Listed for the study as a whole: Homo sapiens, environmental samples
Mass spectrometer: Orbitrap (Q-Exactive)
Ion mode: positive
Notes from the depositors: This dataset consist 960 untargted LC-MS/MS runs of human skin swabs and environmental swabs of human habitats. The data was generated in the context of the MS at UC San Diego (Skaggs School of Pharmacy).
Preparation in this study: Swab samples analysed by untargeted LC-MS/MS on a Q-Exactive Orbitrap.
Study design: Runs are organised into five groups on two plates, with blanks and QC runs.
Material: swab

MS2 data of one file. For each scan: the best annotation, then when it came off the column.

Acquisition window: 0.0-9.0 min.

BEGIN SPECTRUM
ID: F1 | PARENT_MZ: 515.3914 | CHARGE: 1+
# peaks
515.391 100 (precursor)
89.060 13
133.086 6
177.112 2
207.105 2
85.102 2 (C6H13+)
183.102 2 (C10H15O3+)
392.375 2
112.087 2
95.086 1 (C7H11+)
81.070 1 (C6H9+)
99.044 1 (C5H7O2+)
165.093 1
87.045 1
97.102 1 (C7H13+)
109.102 1 (C8H13+)
134.091 1
83.086 1 (C6H11+)
166.093 1
481.360 1
239.240 1
90.064 1
END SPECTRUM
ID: C27H56NaO7+; most likely C27H56O7 as [M+Na]+. No structure assigned. Class: Organooxygen compounds. Another ion of the same compound would help confirm this. Eluted at 5.91 min.

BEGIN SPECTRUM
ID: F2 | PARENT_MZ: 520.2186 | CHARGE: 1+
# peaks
149.060 100 (C9H9O2+)
184.073 19 (C9H12O4+•)
193.086 15 (C11H13O3+)
105.034 14 (C7H5O+)
104.107 12
150.063 12
163.075 10 (C10H11O2+)
99.044 7 (C5H7O2+)
107.086 5 (C8H11+)
337.128 5 (C17H21O7+ (loss of C9H13NO3))
125.096 5
93.070 4 (C7H9+)
95.086 4 (C7H11+)
109.101 4 (C8H13+)
81.070 4
121.101 4
95.050 4
293.102 3
133.101 3
123.081 3
86.097 3
119.086 3
END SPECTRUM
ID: C26H34NO10+; most likely C26H30O10 as [M+NH4]+. No structure assigned. Class: Benzene and substituted derivatives. Eluted at 5.11 min.
Chance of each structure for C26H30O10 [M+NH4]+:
O=C(CCC(=O)OCCOCCOC(=O)c1ccccc1)OCCOCCOC(=O)c1ccccc1 (in silico): 0.23
not listed: 0.77

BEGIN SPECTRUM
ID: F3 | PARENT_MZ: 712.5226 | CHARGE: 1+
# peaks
281.247 100 (C18H33O2+)
89.060 31 (C4H9O2+)
282.251 22
133.086 21 (C6H13O3+)
121.101 12 (C9H13+)
81.070 9 (C6H9+)
95.086 8 (C7H11+)
219.211 8 (C16H27+)
135.117 7 (C10H15+)
177.112 6 (C8H17O4+)
111.081 5 (C7H11O+)
107.086 5 (C8H11+)
109.102 5 (C8H13+)
83.086 5 (C6H11+)
99.044 4 (C5H7O2+)
123.117 4
93.070 4
97.102 3
87.045 3
137.132 3
97.065 3
185.154 3
END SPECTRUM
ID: C36H74NO12+; most likely C36H70O12 as [M+NH4]+. No structure assigned. Class: Fatty Acyls. Eluted at 5.68 min.
Chance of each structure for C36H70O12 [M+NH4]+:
CCCCCCC(O)CC=CCCCCCCCC(=O)OCCOCCOCCOCCOCCOCCOCCOCCOCCO (in silico): 0.07
CCCCCCC=CCCCCCCCC(=O)OCCOCCOCCOCCOCCOCCOCCOCCOCCOCCO (in silico): 0.03
not listed: 0.90

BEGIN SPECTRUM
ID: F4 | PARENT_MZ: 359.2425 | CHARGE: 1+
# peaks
217.143 100 (C11H21O4+ (loss of C8H14O2))
125.096 94
97.102 58 (C7H13+)
226.216 49
107.086 35 (C8H11+)
153.091 31 (C9H13O2+)
189.112 30 (C9H17O4+ (loss of C10H18O2))
135.080 25 (C9H11O+)
83.086 18 (C6H11+)
95.086 18 (C7H11+)
81.070 18 (C6H9+)
218.147 16
93.070 15 (C7H9+)
121.101 14 (C9H13+)
109.101 13 (C8H13+)
171.138 13 (C10H19O2+ (loss of C9H16O4))
277.216 11 (C18H29O2+ (loss of CH6O4))
171.102 10 (C9H15O3+ (loss of C10H20O3))
79.055 10 (C6H7+)
143.107 9 (C8H15O2+)
126.099 9
139.112 8 (C9H15O+)
END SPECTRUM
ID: C19H35O6+; most likely C19H34O6 as [M+H]+. No structure assigned. Class: Fatty Acyls. Eluted at 5.19 min.
Chance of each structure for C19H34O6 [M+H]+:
CCOC(=O)CCCCCCCC(=O)OCCCCCCCC(=O)O (in silico): 0.15
CCOC(=O)CCCCCCCOC(=O)CCCCCCCC(=O)O (in silico): 0.04
not listed: 0.81

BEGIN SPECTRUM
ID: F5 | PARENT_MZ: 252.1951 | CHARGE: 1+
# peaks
252.195 100 (precursor)
95.086 60 (C7H11+ (loss of C8H15NO2))
81.070 45 (C6H9+ (loss of C9H17NO2))
109.101 38 (C8H13+ (loss of C7H13NO2))
206.190 37 (C14H24N+ (loss of CH2O2))
217.195 19
83.086 19 (C6H11+ (loss of C9H15NO2))
123.117 19 (C9H15+ (loss of C6H11NO2))
97.102 18 (C7H13+ (loss of C8H13NO2))
235.205 15
121.101 13 (C9H13+ (loss of C6H13NO2))
150.128 11 (C10H16N+ (loss of C5H10O2))
207.214 11
133.101 11 (C10H13+ (loss of C5H13NO2))
111.117 11 (C8H15+ (loss of C7H11NO2))
137.134 10
138.128 10 (C9H16N+ (loss of C6H10O2))
135.117 9 (C10H15+ (loss of C5H11NO2))
147.117 9 (C11H15+ (loss of C4H11NO2))
93.070 8 (C7H9+ (loss of C8H17NO2))
107.086 8 (C8H11+ (loss of C7H15NO2))
161.132 7 (C12H17+ (loss of C3H9NO2))
END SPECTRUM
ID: Composition C15H26NO2+; not identified further. Eluted at 5.35 min.
